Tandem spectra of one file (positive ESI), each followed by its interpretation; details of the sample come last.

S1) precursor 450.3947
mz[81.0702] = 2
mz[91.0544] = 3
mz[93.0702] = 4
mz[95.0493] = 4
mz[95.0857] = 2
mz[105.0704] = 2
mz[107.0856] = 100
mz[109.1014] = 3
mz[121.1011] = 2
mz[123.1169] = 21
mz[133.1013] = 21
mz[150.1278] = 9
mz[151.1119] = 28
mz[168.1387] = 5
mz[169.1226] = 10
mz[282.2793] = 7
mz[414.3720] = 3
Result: Best ion formula, uncertain: C28H52NO3+. Estimated probability 0.81. Retention 11.5 min.
Peak assignments: m/z 282.2793 C18H36NO+ (loss of C10H16O2); m/z 169.1226 C10H17O2+; m/z 168.1387 C10H18NO+; m/z 151.1119 C10H15O+; m/z 150.1278 C10H16N+; m/z 133.1013 C10H13+; m/z 123.1169 C9H15+; m/z 107.0856 C8H11+; m/z 95.0493 C6H7O+

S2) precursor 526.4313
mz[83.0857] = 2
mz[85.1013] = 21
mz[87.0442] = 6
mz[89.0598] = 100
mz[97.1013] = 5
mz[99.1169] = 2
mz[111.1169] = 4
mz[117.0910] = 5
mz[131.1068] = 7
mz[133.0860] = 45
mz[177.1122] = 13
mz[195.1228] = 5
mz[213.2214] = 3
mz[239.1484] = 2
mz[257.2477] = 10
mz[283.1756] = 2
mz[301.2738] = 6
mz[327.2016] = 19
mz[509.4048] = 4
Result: C27H60NO8+; most likely C27H56O8 as [M+NH4]+. No structure assigned. Class: Organooxygen compounds. Estimated probability 0.96. Retention 11.1 min.
Peak assignments: m/z 327.2016 C14H31O8+ (loss of C13H29N); m/z 257.2477 C16H33O2+; m/z 195.1228 C8H19O5+; m/z 131.1068 C7H15O2+; m/z 117.0910 C6H13O2+; m/z 111.1169 C8H15+; m/z 97.1013 C7H13+; m/z 87.0442 C4H7O2+; m/z 85.1013 C6H13+
Chance of each structure for C27H56O8 [M+NH4]+: CCCCCCCCCCCCCOCCOCCOCCOCCOCCOCCOCCO (0.19); CCCCCCCCCCCC(C)OCCOCCOCCOCCOCCOCCOCCO (in silico) (0.10); not listed (0.71)

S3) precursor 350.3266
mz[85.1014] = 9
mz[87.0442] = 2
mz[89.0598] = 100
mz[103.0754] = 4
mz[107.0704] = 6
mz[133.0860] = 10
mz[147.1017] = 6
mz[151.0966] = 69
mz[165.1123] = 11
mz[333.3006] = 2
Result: C19H44NO4+; most likely C19H40O4 as [M+NH4]+. No structure assigned. Class: Organooxygen compounds. Estimated probability 0.93. Retention 11.1 min.
Peak assignments: m/z 165.1123 C7H17O4+ (loss of C12H27N); m/z 151.0966 C6H15O4+ (loss of C13H29N); m/z 147.1017 C7H15O3+; m/z 107.0704 C4H11O3+; m/z 103.0754 C5H11O2+; m/z 85.1014 C6H13+
Chance of each structure for C19H40O4 [M+NH4]+: 2-[2-(2-tridecoxyethoxy)ethoxy]ethanol, CCCCCCCCCCCCCOCCOCCOCCO (0.50); 2-[2-(2-tridecan-2-yloxyethoxy)ethoxy]ethanol, CCCCCCCCCCCC(C)OCCOCCOCCO (0.09); not listed (0.41)

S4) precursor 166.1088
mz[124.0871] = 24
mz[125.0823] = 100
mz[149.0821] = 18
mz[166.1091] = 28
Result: Ion formula C7H12N5+; adduct and structure open. Estimated probability 1.00. Retention 11.5 min.
Peak assignments: m/z 166.1091 C7H12N5+ (precursor); m/z 149.0821 C7H9N4+ (loss of NH3); m/z 125.0823 C5H9N4+ (loss of C2H3N); m/z 124.0871 C6H10N3+ (loss of CH2N2)

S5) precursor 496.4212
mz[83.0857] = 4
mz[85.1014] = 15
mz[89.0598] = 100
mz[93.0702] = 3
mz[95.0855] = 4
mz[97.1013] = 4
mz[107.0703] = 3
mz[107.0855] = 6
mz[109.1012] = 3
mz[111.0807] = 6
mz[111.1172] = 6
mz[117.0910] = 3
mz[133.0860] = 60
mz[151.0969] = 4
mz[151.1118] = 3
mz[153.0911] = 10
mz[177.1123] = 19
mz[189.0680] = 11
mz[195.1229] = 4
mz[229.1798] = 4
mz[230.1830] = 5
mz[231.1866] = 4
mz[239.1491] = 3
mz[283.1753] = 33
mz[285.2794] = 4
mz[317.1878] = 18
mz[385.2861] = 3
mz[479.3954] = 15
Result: C26H58NO7+; most likely C26H54O7 as [M+NH4]+. No structure assigned. Class: Organooxygen compounds. Estimated probability 0.96. Retention 11.4 min.
Peak assignments: m/z 479.3954 C26H55O7+ (loss of NH3); m/z 283.1753 C12H27O7+; m/z 229.1798 C13H25O3+; m/z 153.0911 C9H13O2+; m/z 111.1172 C8H15+; m/z 111.0807 C7H11O+; m/z 107.0855 C8H11+; m/z 85.1014 C6H13+
Chance of each structure for C26H54O7 [M+NH4]+: 3,6,9,12,15,18-Hexaoxadotriacontan-1-ol, CCCCCCCCCCCCCCOCCOCCOCCOCCOCCOCCO (0.55); not listed (0.45)

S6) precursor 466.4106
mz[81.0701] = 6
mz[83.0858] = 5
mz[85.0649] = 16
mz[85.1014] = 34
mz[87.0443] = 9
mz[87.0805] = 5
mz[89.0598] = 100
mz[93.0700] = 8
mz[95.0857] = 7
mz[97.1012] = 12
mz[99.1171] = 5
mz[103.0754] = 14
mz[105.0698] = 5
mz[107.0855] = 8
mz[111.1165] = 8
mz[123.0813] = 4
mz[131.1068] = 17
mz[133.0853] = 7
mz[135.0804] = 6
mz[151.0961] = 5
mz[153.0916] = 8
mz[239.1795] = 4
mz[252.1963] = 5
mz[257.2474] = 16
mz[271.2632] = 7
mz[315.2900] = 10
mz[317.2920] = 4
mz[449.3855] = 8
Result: C25H56NO6+; most likely C25H52O6 as [M+NH4]+. No structure assigned. Class: Organooxygen compounds. Estimated probability 0.91. Retention 11.6 min.
Peak assignments: m/z 252.1963 C15H26NO2+; m/z 153.0916 C9H13O2+; m/z 151.0961 C6H15O4+; m/z 135.0804 C9H11O+; m/z 131.1068 C7H15O2+; m/z 123.0813 C8H11O+; m/z 111.1165 C8H15+; m/z 107.0855 C8H11+; m/z 105.0698 C8H9+; m/z 103.0754 C5H11O2+; m/z 99.1171 C7H15+; m/z 97.1012 C7H13+; m/z 95.0857 C7H11+; m/z 93.0700 C7H9+; m/z 87.0805 C5H11O+; m/z 87.0443 C4H7O2+; m/z 85.1014 C6H13+; m/z 85.0649 C5H9O+; m/z 83.0858 C6H11+; m/z 81.0701 C6H9+
Chance of each structure for C25H52O6 [M+NH4]+: CCCCCCCCCCCCOCCOCCOCC(C)OCC(C)OCC(C)O (in silico) (0.11); CCCCCCCCCCCCOCC(C)OCC(C)OCC(C)OCCOCCO (0.06); not listed (0.83)

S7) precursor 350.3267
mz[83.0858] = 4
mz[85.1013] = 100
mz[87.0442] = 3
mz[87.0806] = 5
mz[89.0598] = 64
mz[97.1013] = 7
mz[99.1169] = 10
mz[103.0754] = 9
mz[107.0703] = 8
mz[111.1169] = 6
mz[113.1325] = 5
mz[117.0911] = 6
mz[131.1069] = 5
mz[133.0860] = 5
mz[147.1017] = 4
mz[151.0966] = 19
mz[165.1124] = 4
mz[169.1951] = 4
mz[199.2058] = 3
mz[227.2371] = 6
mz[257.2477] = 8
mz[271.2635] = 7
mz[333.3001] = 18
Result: C19H44NO4+; most likely C19H40O4 as [M+NH4]+. No structure assigned. Class: Organooxygen compounds. Estimated probability 0.95. Retention 11.2 min.
Peak assignments: m/z 333.3001 C19H41O4+ (loss of NH3); m/z 271.2635 C17H35O2+ (loss of C2H9NO2); m/z 257.2477 C16H33O2+ (loss of C3H11NO2); m/z 169.1951 C12H25+ (loss of C7H19NO4); m/z 165.1124 C7H17O4+ (loss of C12H27N); m/z 151.0966 C6H15O4+ (loss of C13H29N); m/z 131.1069 C7H15O2+; m/z 117.0911 C6H13O2+; m/z 113.1325 C8H17+; m/z 111.1169 C8H15+; m/z 107.0703 C4H11O3+; m/z 103.0754 C5H11O2+; m/z 99.1169 C7H15+; m/z 97.1013 C7H13+; m/z 87.0806 C5H11O+; m/z 85.1013 C6H13+; m/z 83.0858 C6H11+
Chance of each structure for C19H40O4 [M+NH4]+: 2-[2-(2-tridecoxyethoxy)ethoxy]ethanol, CCCCCCCCCCCCCOCCOCCOCCO (0.46); 2-[2-[2-(11-methyldodecoxy)ethoxy]ethoxy]ethanol, CC(C)CCCCCCCCCCOCCOCCOCCO (0.05); CCCCCCCCCCCCOCCCOCCOCCO (in silico) (0.03); not listed (0.46)

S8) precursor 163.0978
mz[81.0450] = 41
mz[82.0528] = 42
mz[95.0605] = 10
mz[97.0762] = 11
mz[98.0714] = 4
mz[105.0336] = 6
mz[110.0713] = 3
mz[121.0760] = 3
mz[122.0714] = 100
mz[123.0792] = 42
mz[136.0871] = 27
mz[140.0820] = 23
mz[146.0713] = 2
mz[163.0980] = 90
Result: Ion formula C8H11N4+; adduct and structure open. Estimated probability 1.00. Retention 11.2 min.
Peak assignments: m/z 163.0980 C8H11N4+ (precursor); m/z 136.0871 C7H10N3+ (loss of HCN); m/z 123.0792 C6H9N3+•; m/z 122.0714 C6H8N3+ (loss of C2H3N); m/z 97.0762 C5H9N2+ (loss of C3H2N2); m/z 95.0605 C5H7N2+ (loss of C3H4N2); m/z 81.0450 C4H5N2+ (loss of C4H6N2)

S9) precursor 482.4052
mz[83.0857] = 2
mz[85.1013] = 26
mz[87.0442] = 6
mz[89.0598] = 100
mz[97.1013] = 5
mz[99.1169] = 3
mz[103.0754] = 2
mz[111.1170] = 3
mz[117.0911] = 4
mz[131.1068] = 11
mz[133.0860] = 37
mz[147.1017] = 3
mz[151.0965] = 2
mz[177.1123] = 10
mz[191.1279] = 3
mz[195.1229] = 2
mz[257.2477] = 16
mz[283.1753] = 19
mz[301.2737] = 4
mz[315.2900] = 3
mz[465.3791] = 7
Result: C25H56NO7+; most likely C25H52O7 as [M+NH4]+. No structure assigned. Class: Organooxygen compounds. Estimated probability 0.96. Retention 11.1 min.
Peak assignments: m/z 465.3791 C25H53O7+ (loss of NH3); m/z 283.1753 C12H27O7+ (loss of C13H29N); m/z 257.2477 C16H33O2+; m/z 131.1068 C7H15O2+; m/z 97.1013 C7H13+; m/z 87.0442 C4H7O2+; m/z 85.1013 C6H13+
Chance of each structure for C25H52O7 [M+NH4]+: CCCCCCCCCCCCCOCCOCCOCCOCCOCCOCCO (0.30); CC(C)CCCCCCCCCCOCCOCCOCCOCCOCCOCCO (0.09); not listed (0.61)

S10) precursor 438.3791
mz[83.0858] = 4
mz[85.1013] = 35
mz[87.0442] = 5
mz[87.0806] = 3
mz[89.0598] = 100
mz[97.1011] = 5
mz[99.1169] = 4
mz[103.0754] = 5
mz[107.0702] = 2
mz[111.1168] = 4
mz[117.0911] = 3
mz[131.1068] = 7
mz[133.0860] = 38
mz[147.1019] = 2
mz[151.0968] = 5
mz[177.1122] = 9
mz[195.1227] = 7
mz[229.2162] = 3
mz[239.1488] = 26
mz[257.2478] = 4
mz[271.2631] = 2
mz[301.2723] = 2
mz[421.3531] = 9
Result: C23H52NO6+; most likely C23H48O6 as [M+NH4]+. No structure assigned. Class: Organooxygen compounds. Estimated probability 0.96. Retention 11.2 min.
Peak assignments: m/z 421.3531 C23H49O6+ (loss of NH3); m/z 239.1488 C10H23O6+ (loss of C13H29N); m/z 195.1227 C8H19O5+; m/z 151.0968 C6H15O4+; m/z 131.1068 C7H15O2+; m/z 103.0754 C5H11O2+; m/z 97.1011 C7H13+; m/z 87.0442 C4H7O2+; m/z 85.1013 C6H13+
Chance of each structure for C23H48O6 [M+NH4]+: 2-[2-[2-[2-(2-tridecoxyethoxy)ethoxy]ethoxy]ethoxy]ethanol, CCCCCCCCCCCCCOCCOCCOCCOCCOCCO (0.30); not listed (0.70)

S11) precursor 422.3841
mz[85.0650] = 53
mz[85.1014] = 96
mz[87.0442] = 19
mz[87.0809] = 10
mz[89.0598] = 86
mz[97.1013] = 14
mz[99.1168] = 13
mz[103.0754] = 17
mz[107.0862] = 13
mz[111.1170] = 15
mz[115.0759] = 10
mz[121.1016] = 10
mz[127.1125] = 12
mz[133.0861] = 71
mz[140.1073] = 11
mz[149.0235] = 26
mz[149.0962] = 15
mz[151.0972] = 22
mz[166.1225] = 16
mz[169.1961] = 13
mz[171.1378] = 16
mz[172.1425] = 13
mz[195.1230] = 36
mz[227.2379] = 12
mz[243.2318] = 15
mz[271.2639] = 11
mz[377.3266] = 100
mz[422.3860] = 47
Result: C23H52NO5+; most likely C23H48O5 as [M+NH4]+. No structure assigned. Class: Organooxygen compounds. Estimated probability 0.93. Retention 11.2 min.
Peak assignments: m/z 422.3860 C23H52NO5+ (precursor); m/z 377.3266 C21H45O5+ (loss of C2H7N); m/z 227.2379 C15H31O+ (loss of C8H21NO4); m/z 195.1230 C8H19O5+; m/z 171.1378 C10H19O2+; m/z 169.1961 C12H25+; m/z 166.1225 C10H16NO+; m/z 151.0972 C6H15O4+; m/z 149.0962 C10H13O+; m/z 127.1125 C8H15O+; m/z 121.1016 C9H13+; m/z 115.0759 C6H11O2+; m/z 111.1170 C8H15+; m/z 107.0862 C8H11+; m/z 103.0754 C5H11O2+; m/z 99.1168 C7H15+; m/z 97.1013 C7H13+; m/z 87.0809 C5H11O+; m/z 87.0442 C4H7O2+; m/z 85.1014 C6H13+; m/z 85.0650 C5H9O+
Chance of each structure for C23H48O5 [M+NH4]+: 2-[2-[2-(2-pentadecoxyethoxy)ethoxy]ethoxy]ethanol, CCCCCCCCCCCCCCCOCCOCCOCCOCCO (0.06); CCCCCCCCCCCCOCCOCCOCCOCCOC(C)C (0.05); not listed (0.89)

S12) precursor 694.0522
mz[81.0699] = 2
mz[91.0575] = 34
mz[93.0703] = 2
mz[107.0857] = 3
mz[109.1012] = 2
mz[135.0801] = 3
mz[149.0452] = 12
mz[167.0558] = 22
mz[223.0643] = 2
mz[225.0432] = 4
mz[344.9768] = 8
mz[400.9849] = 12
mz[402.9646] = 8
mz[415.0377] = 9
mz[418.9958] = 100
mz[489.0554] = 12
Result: No confident match or formula. Retention 11.4 min.

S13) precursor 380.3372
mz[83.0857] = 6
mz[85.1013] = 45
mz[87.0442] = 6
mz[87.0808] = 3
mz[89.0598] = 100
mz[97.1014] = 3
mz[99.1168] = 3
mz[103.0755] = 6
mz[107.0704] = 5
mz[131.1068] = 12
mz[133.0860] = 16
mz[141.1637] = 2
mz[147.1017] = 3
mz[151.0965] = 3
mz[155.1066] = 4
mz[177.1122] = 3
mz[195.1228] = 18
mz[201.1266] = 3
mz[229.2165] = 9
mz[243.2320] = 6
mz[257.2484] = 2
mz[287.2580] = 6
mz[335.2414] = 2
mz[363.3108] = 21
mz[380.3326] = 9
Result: 3,6,9,12-Tetraoxatetracosan-1-ol, CCCCCCCCCCCCOCCOCCOCCOCCO or a close isomer (C20H42O5, [M+NH4]+). Class: Organooxygen compounds. Estimated probability 0.91. Retention 11.1 min.
Peak assignments: m/z 363.3108 C20H43O5+ (loss of NH3); m/z 287.2580 C17H35O3+ (loss of C3H11NO2); m/z 195.1228 C8H19O5+ (loss of C12H27N); m/z 131.1068 C7H15O2+; m/z 107.0704 C4H11O3+; m/z 103.0755 C5H11O2+; m/z 87.0442 C4H7O2+; m/z 85.1013 C6H13+; m/z 83.0857 C6H11+
Chance of each structure for C20H42O5 [M+NH4]+: 3,6,9,12-Tetraoxatetracosan-1-ol, CCCCCCCCCCCCOCCOCCOCCOCCO (0.32); CCCCCCCCCCOCCOCCOCC(C)OCC(C)O (in silico) (0.07); not listed (0.61)

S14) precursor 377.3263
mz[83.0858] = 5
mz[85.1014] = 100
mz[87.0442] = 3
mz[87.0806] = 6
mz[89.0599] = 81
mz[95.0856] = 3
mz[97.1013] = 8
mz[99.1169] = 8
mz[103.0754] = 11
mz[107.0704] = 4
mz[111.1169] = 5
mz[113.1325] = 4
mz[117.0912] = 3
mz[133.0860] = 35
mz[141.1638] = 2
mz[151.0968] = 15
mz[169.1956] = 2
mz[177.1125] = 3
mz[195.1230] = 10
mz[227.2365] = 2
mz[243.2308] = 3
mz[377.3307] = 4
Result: Ion formula C21H45O5+; adduct and structure open. Class: Organooxygen compounds. Estimated probability 1.00. Retention 11.2 min.
Peak assignments: m/z 377.3307 C21H45O5+ (precursor); m/z 195.1230 C8H19O5+ (loss of C13H26); m/z 151.0968 C6H15O4+; m/z 111.1169 C8H15+; m/z 103.0754 C5H11O2+; m/z 99.1169 C7H15+; m/z 97.1013 C7H13+; m/z 87.0806 C5H11O+; m/z 85.1014 C6H13+; m/z 83.0858 C6H11+

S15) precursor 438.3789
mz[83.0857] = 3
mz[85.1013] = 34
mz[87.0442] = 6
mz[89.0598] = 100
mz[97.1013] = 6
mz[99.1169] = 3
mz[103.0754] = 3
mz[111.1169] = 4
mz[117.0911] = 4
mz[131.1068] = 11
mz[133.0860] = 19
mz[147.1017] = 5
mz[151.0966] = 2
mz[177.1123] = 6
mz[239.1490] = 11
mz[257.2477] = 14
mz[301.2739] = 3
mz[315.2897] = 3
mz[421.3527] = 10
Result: C23H52NO6+; most likely C23H48O6 as [M+NH4]+. No structure assigned. Class: Organooxygen compounds. Estimated probability 0.95. Retention 11.1 min.
Peak assignments: m/z 421.3527 C23H49O6+ (loss of NH3); m/z 239.1490 C10H23O6+ (loss of C13H29N); m/z 147.1017 C7H15O3+; m/z 131.1068 C7H15O2+; m/z 111.1169 C8H15+; m/z 97.1013 C7H13+; m/z 87.0442 C4H7O2+; m/z 85.1013 C6H13+
Chance of each structure for C23H48O6 [M+NH4]+: 2-[2-[2-[2-(2-tridecoxyethoxy)ethoxy]ethoxy]ethoxy]ethanol, CCCCCCCCCCCCCOCCOCCOCCOCCOCCO (0.30); not listed (0.70)

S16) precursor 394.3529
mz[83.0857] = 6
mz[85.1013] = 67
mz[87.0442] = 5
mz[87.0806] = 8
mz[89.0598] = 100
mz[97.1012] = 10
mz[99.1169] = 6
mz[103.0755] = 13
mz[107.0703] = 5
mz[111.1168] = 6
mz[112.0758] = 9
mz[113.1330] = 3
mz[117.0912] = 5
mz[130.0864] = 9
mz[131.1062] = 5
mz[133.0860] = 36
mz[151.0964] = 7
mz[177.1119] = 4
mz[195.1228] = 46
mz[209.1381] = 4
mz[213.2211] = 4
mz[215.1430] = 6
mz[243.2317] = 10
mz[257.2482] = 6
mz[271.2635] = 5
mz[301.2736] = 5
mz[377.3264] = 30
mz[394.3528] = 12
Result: C21H48NO5+; most likely C21H44O5 as [M+NH4]+. No structure assigned. Class: Organooxygen compounds. Estimated probability 0.98. Retention 11.3 min.
Peak assignments: m/z 394.3528 C21H48NO5+ (precursor); m/z 377.3264 C21H45O5+ (loss of NH3); m/z 301.2736 C18H37O3+ (loss of C3H11NO2); m/z 209.1381 C9H21O5+ (loss of C12H27N); m/z 195.1228 C8H19O5+ (loss of C13H29N); m/z 151.0964 C6H15O4+; m/z 131.1062 C7H15O2+; m/z 117.0912 C6H13O2+; m/z 111.1168 C8H15+; m/z 107.0703 C4H11O3+; m/z 103.0755 C5H11O2+; m/z 99.1169 C7H15+; m/z 97.1012 C7H13+; m/z 87.0806 C5H11O+; m/z 87.0442 C4H7O2+; m/z 85.1013 C6H13+; m/z 83.0857 C6H11+
Chance of each structure for C21H44O5 [M+NH4]+: 2-[2-[2-(2-tridecoxyethoxy)ethoxy]ethoxy]ethanol, CCCCCCCCCCCCCOCCOCCOCCOCCO (0.27); CCCCCCCCCCCCOCCCOCCOCCOCCO (in silico) (0.04); not listed (0.69)

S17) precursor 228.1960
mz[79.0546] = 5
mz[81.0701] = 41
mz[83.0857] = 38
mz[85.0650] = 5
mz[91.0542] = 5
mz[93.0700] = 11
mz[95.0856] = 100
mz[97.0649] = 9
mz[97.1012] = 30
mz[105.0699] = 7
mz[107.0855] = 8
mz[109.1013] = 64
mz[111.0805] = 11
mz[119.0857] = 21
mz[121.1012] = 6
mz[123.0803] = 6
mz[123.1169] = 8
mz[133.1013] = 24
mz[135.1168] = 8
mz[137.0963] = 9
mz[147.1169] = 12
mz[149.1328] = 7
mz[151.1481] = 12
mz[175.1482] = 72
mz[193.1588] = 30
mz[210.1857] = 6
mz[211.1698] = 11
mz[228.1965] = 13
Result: Ion formula C13H26NO2+; adduct and structure open. Class: Fatty Acyls. Estimated probability 1.00. Retention 11.3 min.
Peak assignments: m/z 228.1965 C13H26NO2+ (precursor); m/z 211.1698 C13H23O2+ (loss of NH3); m/z 210.1857 C13H24NO+ (loss of H2O); m/z 193.1588 C13H21O+ (loss of H2O + NH3); m/z 175.1482 C13H19+ (loss of 2 H2O + NH3); m/z 151.1481 C11H19+ (loss of C2H7NO2); m/z 149.1328 C11H17+ (loss of C2H9NO2); m/z 147.1169 C11H15+ (loss of C2H11NO2); m/z 135.1168 C10H15+ (loss of C3H11NO2); m/z 133.1013 C10H13+ (loss of C3H13NO2); m/z 123.1169 C9H15+ (loss of C4H11NO2); m/z 123.0803 C8H11O+ (loss of C5H15NO); m/z 121.1012 C9H13+ (loss of C4H13NO2); m/z 119.0857 C9H11+ (loss of C4H15NO2); m/z 111.0805 C7H11O+ (loss of C6H15NO); m/z 109.1013 C8H13+ (loss of C5H13NO2); m/z 107.0855 C8H11+ (loss of C5H15NO2); m/z 105.0699 C8H9+ (loss of C5H17NO2); m/z 97.1012 C7H13+ (loss of C6H13NO2); m/z 97.0649 C6H9O+ (loss of C7H17NO); m/z 95.0856 C7H11+ (loss of C6H15NO2); m/z 93.0700 C7H9+ (loss of C6H17NO2); m/z 91.0542 C7H7+ (loss of C6H19NO2); m/z 85.0650 C5H9O+ (loss of C8H17NO); m/z 83.0857 C6H11+ (loss of C7H15NO2); m/z 81.0701 C6H9+ (loss of C7H17NO2); m/z 79.0546 C6H7+ (loss of C7H19NO2)

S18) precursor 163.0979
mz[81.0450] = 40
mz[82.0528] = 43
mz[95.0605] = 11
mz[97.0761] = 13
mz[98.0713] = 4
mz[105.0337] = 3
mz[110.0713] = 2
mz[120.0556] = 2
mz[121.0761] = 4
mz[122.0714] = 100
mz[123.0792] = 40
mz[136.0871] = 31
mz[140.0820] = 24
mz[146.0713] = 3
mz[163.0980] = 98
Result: Ion formula C8H11N4+; adduct and structure open. Estimated probability 1.00. Retention 11.5 min.
Peak assignments: m/z 163.0980 C8H11N4+ (precursor); m/z 136.0871 C7H10N3+ (loss of HCN); m/z 123.0792 C6H9N3+•; m/z 122.0714 C6H8N3+ (loss of C2H3N); m/z 97.0761 C5H9N2+ (loss of C3H2N2); m/z 95.0605 C5H7N2+ (loss of C3H4N2); m/z 81.0450 C4H5N2+ (loss of C4H6N2)

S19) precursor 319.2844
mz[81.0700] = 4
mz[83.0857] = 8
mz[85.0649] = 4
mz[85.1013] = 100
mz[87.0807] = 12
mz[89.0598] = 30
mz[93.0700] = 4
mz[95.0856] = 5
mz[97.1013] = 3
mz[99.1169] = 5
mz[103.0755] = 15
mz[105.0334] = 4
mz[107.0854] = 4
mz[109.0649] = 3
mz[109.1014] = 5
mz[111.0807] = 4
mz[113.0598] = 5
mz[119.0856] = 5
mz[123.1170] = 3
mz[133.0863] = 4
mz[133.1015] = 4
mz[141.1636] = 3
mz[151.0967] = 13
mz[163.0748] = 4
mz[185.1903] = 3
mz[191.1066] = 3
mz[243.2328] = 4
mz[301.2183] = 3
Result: C18H39O4+; most likely C18H38O4 as [M+H]+. No structure assigned. Class: Organooxygen compounds. Estimated probability 0.93. Retention 11.1 min.
Peak assignments: m/z 151.0967 C6H15O4+ (loss of C12H24); m/z 119.0856 C9H11+; m/z 113.0598 C6H9O2+; m/z 109.1014 C8H13+; m/z 103.0755 C5H11O2+; m/z 99.1169 C7H15+; m/z 95.0856 C7H11+; m/z 87.0807 C5H11O+; m/z 85.1013 C6H13+; m/z 85.0649 C5H9O+; m/z 83.0857 C6H11+
Chance of each structure for C18H38O4 [M+H]+: Triethylene Glycol Monododecyl Ether, CCCCCCCCCCCCOCCOCCOCCO (0.18); 2-[2-[2-(3-methylundecoxy)ethoxy]ethoxy]ethanol, CCCCCCCCC(C)CCOCCOCCOCCO (0.04); not listed (0.78)

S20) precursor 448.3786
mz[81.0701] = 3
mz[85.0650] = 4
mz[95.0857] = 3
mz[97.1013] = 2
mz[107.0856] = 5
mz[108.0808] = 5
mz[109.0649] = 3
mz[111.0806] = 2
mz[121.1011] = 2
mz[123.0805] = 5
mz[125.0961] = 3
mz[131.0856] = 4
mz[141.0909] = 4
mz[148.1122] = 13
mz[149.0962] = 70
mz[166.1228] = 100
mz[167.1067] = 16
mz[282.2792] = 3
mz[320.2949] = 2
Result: Ion formula C28H50NO3+; adduct and structure open. Estimated probability 0.99. Retention 11.5 min.
Peak assignments: m/z 167.1067 C10H15O2+; m/z 166.1228 C10H16NO+; m/z 149.0962 C10H13O+; m/z 148.1122 C10H14N+; m/z 131.0856 C10H11+; m/z 123.0805 C8H11O+; m/z 108.0808 C7H10N+; m/z 107.0856 C8H11+; m/z 85.0650 C5H9O+

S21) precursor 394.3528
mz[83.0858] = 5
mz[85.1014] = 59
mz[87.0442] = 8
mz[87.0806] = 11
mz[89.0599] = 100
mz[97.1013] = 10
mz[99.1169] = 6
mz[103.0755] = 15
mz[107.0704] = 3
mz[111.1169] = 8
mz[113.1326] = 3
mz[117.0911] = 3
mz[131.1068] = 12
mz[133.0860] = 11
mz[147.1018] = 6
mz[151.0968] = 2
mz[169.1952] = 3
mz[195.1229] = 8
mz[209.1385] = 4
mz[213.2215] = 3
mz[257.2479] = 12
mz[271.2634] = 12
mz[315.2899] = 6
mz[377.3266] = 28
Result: C21H48NO5+; most likely C21H44O5 as [M+NH4]+. No structure assigned. Class: Organooxygen compounds. Estimated probability 0.98. Retention 11.2 min.
Peak assignments: m/z 377.3266 C21H45O5+ (loss of NH3); m/z 315.2899 C19H39O3+ (loss of C2H9NO2); m/z 195.1229 C8H19O5+ (loss of C13H29N); m/z 147.1018 C7H15O3+; m/z 131.1068 C7H15O2+; m/z 111.1169 C8H15+; m/z 103.0755 C5H11O2+; m/z 99.1169 C7H15+; m/z 97.1013 C7H13+; m/z 87.0806 C5H11O+; m/z 87.0442 C4H7O2+; m/z 85.1014 C6H13+; m/z 83.0858 C6H11+
Chance of each structure for C21H44O5 [M+NH4]+: 2-[2-[2-(2-tridecoxyethoxy)ethoxy]ethoxy]ethanol, CCCCCCCCCCCCCOCCOCCOCCOCCO (0.27); CCCCCCCCCCCCOCCCOCCOCCOCCO (in silico) (0.04); not listed (0.69)

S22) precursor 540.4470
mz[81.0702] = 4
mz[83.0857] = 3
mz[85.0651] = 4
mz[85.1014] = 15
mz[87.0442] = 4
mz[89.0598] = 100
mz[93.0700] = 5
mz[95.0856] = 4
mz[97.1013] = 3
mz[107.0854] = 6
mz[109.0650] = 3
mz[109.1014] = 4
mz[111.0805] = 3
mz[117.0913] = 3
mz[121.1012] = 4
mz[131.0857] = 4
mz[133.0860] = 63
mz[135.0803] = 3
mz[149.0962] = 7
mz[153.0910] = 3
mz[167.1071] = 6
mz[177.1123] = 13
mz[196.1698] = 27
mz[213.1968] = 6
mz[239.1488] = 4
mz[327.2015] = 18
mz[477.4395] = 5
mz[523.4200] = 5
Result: Ion formula C28H62NO8+; adduct and structure open. Class: Organooxygen compounds. Estimated probability 0.99. Retention 11.4 min.
Peak assignments: m/z 523.4200 C28H59O8+ (loss of NH3); m/z 327.2015 C14H31O8+; m/z 239.1488 C10H23O6+; m/z 196.1698 C12H22NO+; m/z 167.1071 C10H15O2+; m/z 149.0962 C10H13O+; m/z 131.0857 C10H11+; m/z 107.0854 C8H11+; m/z 95.0856 C7H11+; m/z 93.0700 C7H9+; m/z 87.0442 C4H7O2+; m/z 85.1014 C6H13+; m/z 85.0651 C5H9O+; m/z 81.0702 C6H9+

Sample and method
Source given for the study: environmental samples
Mass spectrometer: Q Exactive
Study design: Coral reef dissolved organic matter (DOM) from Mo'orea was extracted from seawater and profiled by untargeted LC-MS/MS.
Method: Q Exactive LC-MS/MS, PPL extract
Setting: coral reef, Mo'orea
Material: seawater DOM (PPL extract)
Project: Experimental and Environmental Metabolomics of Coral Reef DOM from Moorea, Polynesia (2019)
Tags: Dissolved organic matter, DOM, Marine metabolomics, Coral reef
